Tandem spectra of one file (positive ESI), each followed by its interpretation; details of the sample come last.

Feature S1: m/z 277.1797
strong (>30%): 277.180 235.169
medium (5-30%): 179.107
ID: Ion formula C17H25O3+; adduct and structure open. Confidence 0.99. Elutes at 8.3 min.
Peak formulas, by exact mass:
179.107 C11H15O2+ (C6H10O lost)
235.169 C15H23O2+ (C2H2O lost)
277.180 C17H25O3+ (precursor)

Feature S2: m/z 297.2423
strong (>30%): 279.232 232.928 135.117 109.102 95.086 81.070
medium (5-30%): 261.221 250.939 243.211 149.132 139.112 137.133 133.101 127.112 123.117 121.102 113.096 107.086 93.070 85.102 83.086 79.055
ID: Ion formula C18H33O3+; adduct and structure open. Confidence 1.00. Elutes at 8.9 min.
Peak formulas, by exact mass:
79.055 C6H7+
81.070 C6H9+
83.086 C6H11+
85.102 C6H13+
93.070 C7H9+
95.086 C7H11+
107.086 C8H11+ (C10H22O3 lost)
109.102 C8H13+ (C10H20O3 lost)
113.096 C7H13O+ (C11H20O2 lost)
121.102 C9H13+ (C9H20O3 lost)
123.117 C9H15+ (C9H18O3 lost)
127.112 C8H15O+ (C10H18O2 lost)
133.101 C10H13+ (C8H20O3 lost)
135.117 C10H15+ (C8H18O3 lost)
137.133 C10H17+ (C8H16O3 lost)
139.112 C9H15O+ (C9H18O2 lost)
149.132 C11H17+ (C7H16O3 lost)
243.211 C18H27+ (3 H2O lost)
279.232 C18H31O2+ (H2O lost)

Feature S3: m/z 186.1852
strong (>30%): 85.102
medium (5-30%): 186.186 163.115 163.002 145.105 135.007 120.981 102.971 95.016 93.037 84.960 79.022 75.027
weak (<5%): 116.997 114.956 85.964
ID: Ion formula C11H24NO+; adduct and structure open. Confidence 0.95. Elutes at 8.9 min.
Peak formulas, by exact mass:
85.102 C6H13+ (C5H11NO lost)
186.186 C11H24NO+ (precursor)

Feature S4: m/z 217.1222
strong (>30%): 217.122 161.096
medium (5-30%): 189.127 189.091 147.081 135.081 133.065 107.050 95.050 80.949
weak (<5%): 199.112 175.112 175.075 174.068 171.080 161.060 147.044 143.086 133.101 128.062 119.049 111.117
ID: Ion formula C14H17O2+; adduct and structure open. Confidence 0.99. Elutes at 9.6 min.
Peak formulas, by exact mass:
95.050 C6H7O+ (C8H10O lost)
107.050 C7H7O+ (C7H10O lost)
119.049 C8H7O+ (C6H10O lost)
133.065 C9H9O+ (C5H8O lost)
133.101 C10H13+ (C4H4O2 lost)
135.081 C9H11O+ (C5H6O lost)
143.086 C11H11+ (C3H6O2 lost)
147.044 C9H7O2+ (C5H10 lost)
147.081 C10H11O+ (C4H6O lost)
161.060 C10H9O2+ (C4H8 lost)
161.096 C11H13O+ (C3H4O lost)
171.080 C12H11O+ (C2H6O lost)
175.075 C11H11O2+ (C3H6 lost)
175.112 C12H15O+ (C2H2O lost)
189.091 C12H13O2+ (C2H4 lost)
189.127 C13H17O+ (CO lost)
199.112 C14H15O+ (H2O lost)
217.122 C14H17O2+ (precursor)

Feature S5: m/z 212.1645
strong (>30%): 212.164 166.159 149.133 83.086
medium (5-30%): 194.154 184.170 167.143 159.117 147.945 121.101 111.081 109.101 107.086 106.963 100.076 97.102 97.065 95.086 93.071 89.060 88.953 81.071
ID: Ion formula C12H22NO2+; adduct and structure open. Confidence 1.00. Elutes at 6.6 min.
Peak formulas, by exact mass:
81.071 C6H9+ (C6H13NO2 lost)
83.086 C6H11+ (C6H11NO2 lost)
93.071 C7H9+ (C5H13NO2 lost)
95.086 C7H11+ (C5H11NO2 lost)
97.065 C6H9O+ (C6H13NO lost)
97.102 C7H13+ (C5H9NO2 lost)
100.076 C5H10NO+ (C7H12O lost)
107.086 C8H11+ (C4H11NO2 lost)
109.101 C8H13+ (C4H9NO2 lost)
111.081 C7H11O+ (C5H11NO lost)
121.101 C9H13+ (C3H9NO2 lost)
149.133 C11H17+ (CH5NO2 lost)
159.117 C12H15+ (2 H2O + NH3 lost)
166.159 C11H20N+ (CH2O2 lost)
167.143 C11H19O+ (CH3NO lost)
184.170 C11H22NO+ (CO lost)
194.154 C12H20NO+ (H2O lost)
212.164 C12H22NO2+ (precursor)

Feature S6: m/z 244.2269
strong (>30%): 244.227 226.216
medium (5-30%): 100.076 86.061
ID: Likely formula C14H29NO2 ([M+H]+, ion C14H30NO2+). Confidence 0.95. Elutes at 7.4 min.
Peak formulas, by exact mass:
86.061 C4H8NO+ (C10H22O lost)
100.076 C5H10NO+ (C9H20O lost)
226.216 C14H28NO+ (H2O lost)
244.227 C14H30NO2+ (precursor)

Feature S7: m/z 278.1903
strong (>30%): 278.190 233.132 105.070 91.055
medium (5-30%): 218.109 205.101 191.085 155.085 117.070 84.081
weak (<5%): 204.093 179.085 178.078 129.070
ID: C20H23N, seen as [M+H]+. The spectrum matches Amitriptyline, CN(C)CCC=C1c2ccccc2CCc2ccccc21 (MSI level 2). Stereochemistry is not determined. Elutes at 7.4 min.
Peak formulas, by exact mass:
84.081 C5H10N+ (C15H14 lost)
91.055 C7H7+ benzyl/tropylium
105.070 C8H9+ (C12H15N lost)
117.070 C9H9+ (C11H15N lost)
129.070 C10H9+ (C10H15N lost)
155.085 C12H11+ (C8H13N lost)
179.085 C14H11+ (C6H13N lost)
191.085 C15H11+ (C5H13N lost)
205.101 C16H13+ from *C=C1c2ccccc2CCc2ccccc21
218.109 C17H14+•
233.132 C18H17+ (C2H7N lost)
278.190 C20H24N+ (precursor)

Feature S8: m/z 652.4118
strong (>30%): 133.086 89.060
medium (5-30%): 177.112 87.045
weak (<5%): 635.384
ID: Formula C28H58O15, ion [M+NH4]+. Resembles HO-PEG14-OH (OCCOCCOCCOCCOCCOCCOCCOCCOCCOCCOCCOCCOCCOCCO) but not peak for peak; possibly an isomer. Elutes at 4.6 min.
Peak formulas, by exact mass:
87.045 C4H7O2+
89.060 C4H9O2+
133.086 C6H13O3+
177.112 C8H17O4+

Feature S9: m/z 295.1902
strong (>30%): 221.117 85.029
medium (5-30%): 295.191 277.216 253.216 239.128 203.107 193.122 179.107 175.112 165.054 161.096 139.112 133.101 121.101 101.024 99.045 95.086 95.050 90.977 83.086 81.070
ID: Likely formula C17H26O4 ([M+H]+, ion C17H27O4+). Confidence 0.84. Elutes at 9.6 min.
Peak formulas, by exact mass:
81.070 C6H9+
83.086 C6H11+
85.029 C4H5O2+
95.050 C6H7O+
95.086 C7H11+
99.045 C5H7O2+ (C12H20O2 lost)
101.024 C4H5O3+ (C13H22O lost)
121.101 C9H13+ (C8H14O4 lost)
133.101 C10H13+ (C7H14O4 lost)
139.112 C9H15O+ (C8H12O3 lost)
161.096 C11H13O+ (C6H14O3 lost)
165.054 C9H9O3+ (C8H18O lost)
175.112 C12H15O+ (C5H12O3 lost)
179.107 C11H15O2+ (C6H12O2 lost)
193.122 C12H17O2+ (C5H10O2 lost)
221.117 C13H17O3+ (C4H10O lost)
239.128 C13H19O4+ (C4H8 lost)
295.191 C17H27O4+ (precursor)

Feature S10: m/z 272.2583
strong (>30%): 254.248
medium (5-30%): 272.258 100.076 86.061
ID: Likely formula C16H33NO2 ([M+H]+, ion C16H34NO2+). Confidence 0.81. Elutes at 9.0 min.
Peak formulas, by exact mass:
86.061 C4H8NO+ (C12H26O lost)
100.076 C5H10NO+ (C11H24O lost)
254.248 C16H32NO+ (H2O lost)
272.258 C16H34NO2+ (precursor)
Ranked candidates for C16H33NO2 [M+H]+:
CCCCCCCCCCCCN1CCOC(O)C1 (in silico) (11%)
something else (89%)

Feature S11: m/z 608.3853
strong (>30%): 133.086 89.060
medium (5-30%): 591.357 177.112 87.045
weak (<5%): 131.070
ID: [M+NH4]+ of C26H54O14. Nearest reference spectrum HO-PEG13-OH, OCCOCCOCCOCCOCCOCCOCCOCCOCCOCCOCCOCCOCCO; the fit is partial, so an isomer is as likely. Elutes at 4.5 min.
Peak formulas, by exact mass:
87.045 C4H7O2+
89.060 C4H9O2+
133.086 C6H13O3+
177.112 C8H17O4+

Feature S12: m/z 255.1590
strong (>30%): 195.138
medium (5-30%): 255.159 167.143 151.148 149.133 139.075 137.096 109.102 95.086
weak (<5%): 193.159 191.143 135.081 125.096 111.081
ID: Ion formula C14H23O4+; adduct and structure open. Confidence 0.99. Elutes at 8.4 min.
Peak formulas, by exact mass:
95.086 C7H11+ (C7H12O4 lost)
109.102 C8H13+ (C6H10O4 lost)
111.081 C7H11O+ (C7H12O3 lost)
125.096 C8H13O+ (C6H10O3 lost)
135.081 C9H11O+ (C5H12O3 lost)
137.096 C9H13O+ (C5H10O3 lost)
139.075 C8H11O2+ (C6H12O2 lost)
149.133 C11H17+ (C3H6O4 lost)
151.148 C11H19+ (C3H4O4 lost)
167.143 C11H19O+ (C3H4O3 lost)
191.143 C13H19O+ (CH2O2 + H2O lost)
193.159 C13H21O+ (CH2O3 lost)
195.138 C12H19O2+ (C2H4O2 lost)
255.159 C14H23O4+ (precursor)

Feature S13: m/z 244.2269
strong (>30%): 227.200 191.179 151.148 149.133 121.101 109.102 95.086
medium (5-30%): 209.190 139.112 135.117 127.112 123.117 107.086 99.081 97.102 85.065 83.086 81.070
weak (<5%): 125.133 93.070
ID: Ion formula C14H30NO2+; adduct and structure open. Confidence 1.00. Elutes at 9.7 min.
Peak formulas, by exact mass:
81.070 C6H9+ (C8H21NO2 lost)
83.086 C6H11+ (C8H19NO2 lost)
85.065 C5H9O+ (C9H21NO lost)
93.070 C7H9+ (C7H21NO2 lost)
95.086 C7H11+ (C7H19NO2 lost)
97.102 C7H13+ (C7H17NO2 lost)
99.081 C6H11O+ (C8H19NO lost)
107.086 C8H11+ (C6H19NO2 lost)
109.102 C8H13+ (C6H17NO2 lost)
121.101 C9H13+ (C5H17NO2 lost)
123.117 C9H15+ (C5H15NO2 lost)
125.133 C9H17+ (C5H13NO2 lost)
127.112 C8H15O+ (C6H15NO lost)
149.133 C11H17+ (C3H13NO2 lost)
151.148 C11H19+ (C3H11NO2 lost)
191.179 C14H23+ (2 H2O + NH3 lost)
209.190 C14H25O+ (H2O + NH3 lost)
227.200 C14H27O2+ (NH3 lost)

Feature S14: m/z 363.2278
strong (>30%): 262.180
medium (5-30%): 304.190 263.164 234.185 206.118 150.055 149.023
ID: Best ion formula, uncertain: C20H31N2O4+. Confidence 0.84. Elutes at 8.3 min.
Peak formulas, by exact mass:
149.023 C8H5O3+
150.055 C8H8NO2+
206.118 C12H16NO2+ (C8H15NO2 lost)
234.185 C15H24NO+ (C5H7NO3 lost)
262.180 C16H24NO2+ (C4H7NO2 lost)
263.164 C16H23O3+ (C4H8N2O lost)

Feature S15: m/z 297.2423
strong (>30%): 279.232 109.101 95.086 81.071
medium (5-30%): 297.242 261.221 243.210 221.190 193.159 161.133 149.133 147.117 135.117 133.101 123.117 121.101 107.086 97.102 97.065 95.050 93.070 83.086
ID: Ion formula C18H33O3+; adduct and structure open. Confidence 1.00. Elutes at 9.7 min.
Peak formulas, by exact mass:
81.071 C6H9+
83.086 C6H11+
93.070 C7H9+
95.050 C6H7O+
95.086 C7H11+
97.065 C6H9O+
97.102 C7H13+
107.086 C8H11+ (C10H22O3 lost)
109.101 C8H13+ (C10H20O3 lost)
121.101 C9H13+ (C9H20O3 lost)
123.117 C9H15+ (C9H18O3 lost)
133.101 C10H13+ (C8H20O3 lost)
135.117 C10H15+ (C8H18O3 lost)
147.117 C11H15+ (C7H18O3 lost)
149.133 C11H17+ (C7H16O3 lost)
161.133 C12H17+ (C6H16O3 lost)
193.159 C13H21O+ (C5H12O2 lost)
221.190 C15H25O+ (C3H8O2 lost)
261.221 C18H29O+ (2 H2O lost)
279.232 C18H31O2+ (H2O lost)
297.242 C18H33O3+ (precursor)

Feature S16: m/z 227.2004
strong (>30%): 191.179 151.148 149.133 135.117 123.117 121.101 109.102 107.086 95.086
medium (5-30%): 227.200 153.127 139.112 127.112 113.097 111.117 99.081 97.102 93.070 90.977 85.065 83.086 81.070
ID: Ion formula C14H27O2+; adduct and structure open. Confidence 1.00. Elutes at 9.7 min.
Peak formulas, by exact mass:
81.070 C6H9+ (C8H18O2 lost)
83.086 C6H11+ (C8H16O2 lost)
85.065 C5H9O+ (C9H18O lost)
93.070 C7H9+ (C7H18O2 lost)
95.086 C7H11+ (C7H16O2 lost)
97.102 C7H13+ (C7H14O2 lost)
99.081 C6H11O+ (C8H16O lost)
107.086 C8H11+ (C6H16O2 lost)
109.102 C8H13+ (C6H14O2 lost)
111.117 C8H15+ (C6H12O2 lost)
113.097 C7H13O+ (C7H14O lost)
121.101 C9H13+ (C5H14O2 lost)
123.117 C9H15+ (C5H12O2 lost)
127.112 C8H15O+ (C6H12O lost)
139.112 C9H15O+ (C5H12O lost)
149.133 C11H17+ (C3H10O2 lost)
151.148 C11H19+ (C3H8O2 lost)
153.127 C10H17O+ (C4H10O lost)
191.179 C14H23+ (2 H2O lost)
227.200 C14H27O2+ (precursor)

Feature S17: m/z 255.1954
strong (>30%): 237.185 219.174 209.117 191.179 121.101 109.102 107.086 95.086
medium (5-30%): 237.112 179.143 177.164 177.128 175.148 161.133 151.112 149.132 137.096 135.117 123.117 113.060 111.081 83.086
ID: Ion formula C15H27O3+; adduct and structure open. Confidence 1.00. Elutes at 9.2 min.
Peak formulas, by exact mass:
83.086 C6H11+ (C9H16O3 lost)
95.086 C7H11+ (C8H16O3 lost)
107.086 C8H11+ (C7H16O3 lost)
109.102 C8H13+ (C7H14O3 lost)
111.081 C7H11O+ (C8H16O2 lost)
113.060 C6H9O2+ (C9H18O lost)
121.101 C9H13+ (C6H14O3 lost)
123.117 C9H15+ (C6H12O3 lost)
135.117 C10H15+ (C5H12O3 lost)
137.096 C9H13O+ (C6H14O2 lost)
149.132 C11H17+ (C4H10O3 lost)
151.112 C10H15O+ (C5H12O2 lost)
161.133 C12H17+ (C3H10O3 lost)
175.148 C13H19+ (C2H8O3 lost)
177.128 C12H17O+ (C3H10O2 lost)
177.164 C13H21+ (C2H6O3 lost)
179.143 C12H19O+ (C3H8O2 lost)
191.179 C14H23+ (CH2O2 + H2O lost)
219.174 C15H23O+ (2 H2O lost)
237.185 C15H25O2+ (H2O lost)

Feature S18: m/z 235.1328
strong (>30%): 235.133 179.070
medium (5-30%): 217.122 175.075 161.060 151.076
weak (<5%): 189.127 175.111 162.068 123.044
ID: Ion formula C14H19O3+; adduct and structure open. Confidence 1.00. Elutes at 9.4 min.
Peak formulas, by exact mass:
123.044 C7H7O2+ (C7H12O lost)
151.076 C9H11O2+ (C5H8O lost)
161.060 C10H9O2+ (C4H10O lost)
175.075 C11H11O2+ (C3H8O lost)
175.111 C12H15O+ (C2H4O2 lost)
179.070 C10H11O3+ (C4H8 lost)
189.127 C13H17O+ (CH2O2 lost)
217.122 C14H17O2+ (H2O lost)
235.133 C14H19O3+ (precursor)

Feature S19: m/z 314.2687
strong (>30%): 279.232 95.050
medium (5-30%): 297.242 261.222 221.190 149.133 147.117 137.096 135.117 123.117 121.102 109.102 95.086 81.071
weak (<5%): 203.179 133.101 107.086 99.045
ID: Ion formula C18H36NO3+; adduct and structure open. Confidence 1.00. Elutes at 10.2 min.
Peak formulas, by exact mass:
81.071 C6H9+
95.050 C6H7O+
95.086 C7H11+
99.045 C5H7O2+
107.086 C8H11+
109.102 C8H13+
121.102 C9H13+ (C9H23NO3 lost)
123.117 C9H15+ (C9H21NO3 lost)
133.101 C10H13+ (C8H23NO3 lost)
135.117 C10H15+ (C8H21NO3 lost)
137.096 C9H13O+ (C9H23NO2 lost)
147.117 C11H15+ (C7H21NO3 lost)
149.133 C11H17+ (C7H19NO3 lost)
203.179 C15H23+ (C3H13NO3 lost)
221.190 C15H25O+ (C3H11NO2 lost)
261.222 C18H29O+ (2 H2O + NH3 lost)
279.232 C18H31O2+ (H2O + NH3 lost)
297.242 C18H33O3+ (NH3 lost)

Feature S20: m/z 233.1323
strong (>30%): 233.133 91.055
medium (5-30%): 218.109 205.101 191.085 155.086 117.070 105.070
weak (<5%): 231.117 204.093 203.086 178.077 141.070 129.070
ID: Ion formula C18H17+; adduct and structure open. Confidence 1.00. Elutes at 7.5 min.
Peak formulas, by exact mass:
91.055 C7H7+ (C11H10 lost)
105.070 C8H9+ (C10H8 lost)
117.070 C9H9+ (C9H8 lost)
129.070 C10H9+ (C8H8 lost)
141.070 C11H9+ (C7H8 lost)
155.086 C12H11+ (C6H6 lost)
191.085 C15H11+ (C3H6 lost)
203.086 C16H11+ (C2H6 lost)
204.093 C16H12+•
205.101 C16H13+ (C2H4 lost)
218.109 C17H14+•
233.133 C18H17+ (precursor)

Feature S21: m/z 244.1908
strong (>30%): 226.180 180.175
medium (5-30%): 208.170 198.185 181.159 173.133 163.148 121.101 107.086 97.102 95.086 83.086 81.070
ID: Likely formula C13H25NO3 ([M+H]+, ion C13H26NO3+). Confidence 0.99. Elutes at 7.4 min.
Peak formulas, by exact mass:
81.070 C6H9+ (C7H17NO3 lost)
83.086 C6H11+ (C7H15NO3 lost)
95.086 C7H11+ (C6H15NO3 lost)
97.102 C7H13+ (C6H13NO3 lost)
107.086 C8H11+ (C5H15NO3 lost)
121.101 C9H13+ (C4H13NO3 lost)
163.148 C12H19+ (CH7NO3 lost)
173.133 C13H17+ (H9NO3 lost)
180.175 C12H22N+ (CH2O2 + H2O lost)
181.159 C12H21O+ (CH5NO2 lost)
198.185 C12H24NO+ (CH2O2 lost)
208.170 C13H22NO+ (2 H2O lost)
226.180 C13H24NO2+ (H2O lost)
Ranked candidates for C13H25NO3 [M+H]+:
13-amino-13-oxotridecanoic acid, NC(=O)CCCCCCCCCCCC(=O)O (in silico) (21%)
something else (79%)

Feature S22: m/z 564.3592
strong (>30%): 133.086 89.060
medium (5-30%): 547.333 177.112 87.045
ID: dodecaethylene glycol, C24H50O13, [M+NH4]+, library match (level 2). SMILES OCCOCCOCCOCCOCCOCCOCCOCCOCCOCCOCCOCCO A positional isomer or stereoisomer could give the same spectrum. Elutes at 4.3 min.
Peak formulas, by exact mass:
87.045 C4H7O2+
89.060 C4H9O2+ from *CCOCCO
133.086 C6H13O3+ from *CCOCCOCCO
177.112 C8H17O4+ from *CCOCCOCCOCCO
547.333 C24H51O13+ (NH3 lost)

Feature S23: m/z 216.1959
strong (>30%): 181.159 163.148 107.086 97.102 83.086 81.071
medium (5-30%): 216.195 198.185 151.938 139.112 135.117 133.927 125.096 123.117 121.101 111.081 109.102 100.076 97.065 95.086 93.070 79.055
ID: Ion formula C12H26NO2+; adduct and structure open. Confidence 1.00. Elutes at 6.8 min.
Peak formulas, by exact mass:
79.055 C6H7+ (C6H19NO2 lost)
81.071 C6H9+ (C6H17NO2 lost)
83.086 C6H11+ (C6H15NO2 lost)
93.070 C7H9+ (C5H17NO2 lost)
95.086 C7H11+ (C5H15NO2 lost)
97.065 C6H9O+ (C6H17NO lost)
97.102 C7H13+ (C5H13NO2 lost)
100.076 C5H10NO+ (C7H16O lost)
107.086 C8H11+ (C4H15NO2 lost)
109.102 C8H13+ (C4H13NO2 lost)
111.081 C7H11O+ (C5H15NO lost)
121.101 C9H13+ (C3H13NO2 lost)
123.117 C9H15+ (C3H11NO2 lost)
135.117 C10H15+ (C2H11NO2 lost)
139.112 C9H15O+ (C3H11NO lost)
163.148 C12H19+ (2 H2O + NH3 lost)
181.159 C12H21O+ (H2O + NH3 lost)
198.185 C12H24NO+ (H2O lost)
216.195 C12H26NO2+ (precursor)

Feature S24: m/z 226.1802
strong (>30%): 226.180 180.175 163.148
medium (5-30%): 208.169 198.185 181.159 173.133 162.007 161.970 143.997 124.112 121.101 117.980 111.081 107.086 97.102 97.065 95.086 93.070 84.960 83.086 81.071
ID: Level 3: related to the [M+H-H2O]+ ion of Brassylic acid, O=C(O)CCCCCCCCCCCC(=O)O, with +HN -O (-0.9840 Da). That gives C13H24NO2+. Treat the relationship as a lead only. Possibly an in-source product of S21. Elutes at 7.4 min.
Peak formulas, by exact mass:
81.071 C6H9+ (C7H15NO2 lost)
83.086 C6H11+ (C7H13NO2 lost)
93.070 C7H9+ (C6H15NO2 lost)
95.086 C7H11+ (C6H13NO2 lost)
97.065 C6H9O+ (C7H15NO lost)
97.102 C7H13+ (C6H11NO2 lost)
107.086 C8H11+ (C5H13NO2 lost)
111.081 C7H11O+ (C6H13NO lost)
121.101 C9H13+ (C4H11NO2 lost)
124.112 C8H14N+ (C5H10O2 lost)
163.148 C12H19+ (CH5NO2 lost)
173.133 C13H17+ (2 H2O + NH3 lost)
180.175 C12H22N+ (CH2O2 lost)
181.159 C12H21O+ (CH3NO lost)
226.180 C13H24NO2+ (precursor)

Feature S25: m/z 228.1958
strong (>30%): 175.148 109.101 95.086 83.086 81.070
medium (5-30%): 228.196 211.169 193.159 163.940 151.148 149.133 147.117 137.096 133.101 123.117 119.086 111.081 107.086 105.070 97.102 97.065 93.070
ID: Ion formula C13H26NO2+; adduct and structure open. Confidence 1.00. Elutes at 8.2 min.
Peak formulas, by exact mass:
81.070 C6H9+ (C7H17NO2 lost)
83.086 C6H11+ (C7H15NO2 lost)
93.070 C7H9+ (C6H17NO2 lost)
95.086 C7H11+ (C6H15NO2 lost)
97.065 C6H9O+ (C7H17NO lost)
97.102 C7H13+ (C6H13NO2 lost)
105.070 C8H9+ (C5H17NO2 lost)
107.086 C8H11+ (C5H15NO2 lost)
109.101 C8H13+ (C5H13NO2 lost)
111.081 C7H11O+ (C6H15NO lost)
119.086 C9H11+ (C4H15NO2 lost)
123.117 C9H15+ (C4H11NO2 lost)
133.101 C10H13+ (C3H13NO2 lost)
147.117 C11H15+ (C2H11NO2 lost)
149.133 C11H17+ (C2H9NO2 lost)
151.148 C11H19+ (C2H7NO2 lost)
175.148 C13H19+ (2 H2O + NH3 lost)
193.159 C13H21O+ (H2O + NH3 lost)
211.169 C13H23O2+ (NH3 lost)
228.196 C13H26NO2+ (precursor)

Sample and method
Acquired on: Q Exactive
Run type: blank
Dataset: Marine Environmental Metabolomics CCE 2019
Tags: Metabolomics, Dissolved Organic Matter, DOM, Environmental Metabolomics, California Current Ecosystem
